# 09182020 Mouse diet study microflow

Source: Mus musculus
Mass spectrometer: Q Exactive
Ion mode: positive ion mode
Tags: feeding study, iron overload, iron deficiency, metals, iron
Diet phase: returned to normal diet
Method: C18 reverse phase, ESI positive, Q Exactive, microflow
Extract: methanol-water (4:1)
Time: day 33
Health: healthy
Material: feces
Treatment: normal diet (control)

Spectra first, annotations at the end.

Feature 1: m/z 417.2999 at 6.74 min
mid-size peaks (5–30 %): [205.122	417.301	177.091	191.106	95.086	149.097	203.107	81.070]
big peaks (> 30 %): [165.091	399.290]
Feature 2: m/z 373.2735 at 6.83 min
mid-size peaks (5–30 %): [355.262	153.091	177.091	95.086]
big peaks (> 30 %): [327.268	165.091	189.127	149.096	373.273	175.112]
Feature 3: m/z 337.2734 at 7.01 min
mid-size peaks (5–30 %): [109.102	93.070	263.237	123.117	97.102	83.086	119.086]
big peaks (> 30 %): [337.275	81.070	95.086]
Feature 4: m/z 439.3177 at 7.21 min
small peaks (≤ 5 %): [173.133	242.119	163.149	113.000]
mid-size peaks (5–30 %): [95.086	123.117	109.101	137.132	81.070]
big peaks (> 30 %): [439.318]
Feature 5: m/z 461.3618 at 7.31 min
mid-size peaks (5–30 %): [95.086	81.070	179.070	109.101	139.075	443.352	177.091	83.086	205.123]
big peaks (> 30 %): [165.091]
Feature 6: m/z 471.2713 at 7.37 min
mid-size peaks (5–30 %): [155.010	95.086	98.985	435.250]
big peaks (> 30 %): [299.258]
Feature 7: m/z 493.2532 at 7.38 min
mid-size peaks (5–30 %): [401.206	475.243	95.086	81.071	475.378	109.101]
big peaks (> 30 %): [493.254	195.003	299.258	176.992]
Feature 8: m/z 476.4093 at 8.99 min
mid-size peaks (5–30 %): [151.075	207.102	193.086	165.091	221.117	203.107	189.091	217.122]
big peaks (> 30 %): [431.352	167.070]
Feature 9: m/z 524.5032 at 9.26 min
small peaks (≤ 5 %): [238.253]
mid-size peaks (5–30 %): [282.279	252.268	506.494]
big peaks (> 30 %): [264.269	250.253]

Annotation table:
1 (417.2999): Composition C26H41O4+; not identified further. Likely class: Prenol lipids. Confidence 1.00.
Fragment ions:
  81.070: C6H9+
  95.086: C7H11+
  149.097: C10H13O+
  165.091: C10H13O2+
  177.091: C11H13O2+
  191.106: C12H15O2+
  203.107: C13H15O2+
  205.122: C13H17O2+
  399.290: C26H39O3+ loss of H2O
  417.301: precursor
2 (373.2735): Composition C24H37O3+; not identified further. Confidence 0.99.
Fragment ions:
  95.086: C7H11+
  149.096: C10H13O+
  153.091: C9H13O2+
  165.091: C10H13O2+
  175.112: C12H15O+ loss of C12H22O2
  177.091: C11H13O2+ loss of C13H24O
  189.127: C13H17O+ loss of C11H20O2
  327.268: C23H35O+ loss of CH2O2
  373.273: precursor
3 (337.2734): Composition C21H37O3+; not identified further. Confidence 1.00.
Fragment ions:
  81.070: C6H9+
  83.086: C6H11+
  93.070: C7H9+
  95.086: C7H11+
  97.102: C7H13+
  109.102: C8H13+
  119.086: C9H11+
  123.117: C9H15+
  263.237: C18H31O+ loss of C3H6O2
  337.275: precursor
4 (439.3177): Composition C27H44NaO3+; not identified further. Another ion of the same compound would help confirm this.
Fragment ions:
  81.070: C6H9+
  95.086: C7H11+
  109.101: C8H13+
  123.117: C9H15+
  137.132: C10H17+
  163.149: C12H19+
  173.133: C13H17+
  439.318: precursor
5 (461.3618): Composition C29H49O4+; not identified further. Likely class: Prenol lipids. Confidence 0.98.
Fragment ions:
  81.070: C6H9+
  83.086: C6H11+
  95.086: C7H11+
  109.101: C8H13+
  139.075: C8H11O2+
  165.091: C10H13O2+
  177.091: C11H13O2+
  179.070: C10H11O3+
  205.123: C13H17O2+
  443.352: C29H47O3+ loss of H2O
6 (471.2713): [M+H]+ of LPG 15:0, C21H43O9P. Confidence 0.92.
Fragment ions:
  95.086: C7H11+
  98.985: H4O4P+
  155.010: C3H8O5P+
  299.258: C18H35O3+ loss of C3H9O6P
7 (493.2532): [M+Na]+ of LPG 15:0, C21H43O9P. Confidence 0.92.
Fragment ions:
  81.071: C6H9+
  95.086: C7H11+
  109.101: C8H13+
  176.992: C3H7NaO5P+
  195.003: C3H9NaO6P+
  299.258: C18H35O3+ loss of C3H8NaO6P
  401.206: C18H35NaO6P+ loss of C3H8O3
  475.243: C21H41NaO8P+ loss of H2O
  493.254: precursor
8 (476.4093): Ion C30H54NO3+; neutral C30H53NO3, RDBE 5; structure open.
Fragment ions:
  151.075: C9H11O2+
  165.091: C10H13O2+
  167.070: C9H11O3+
  189.091: C12H13O2+
  193.086: C11H13O3+
  203.107: C13H15O2+
  207.102: C12H15O3+
  217.122: C14H17O2+
  221.117: C13H17O3+
  431.352: C28H47O3+ loss of C2H7N
9 (524.5032): [M+H]+ of Cer 33:1;O2, C33H65NO3 (rule-based lipid annotation). Only the total of carbons and double bonds is known.
Fragment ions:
  238.253: C16H32N+
  250.253: C17H32N+
  264.269: C18H34N+
  282.279: C18H36NO+
  506.494: C33H64NO2+ loss of H2O
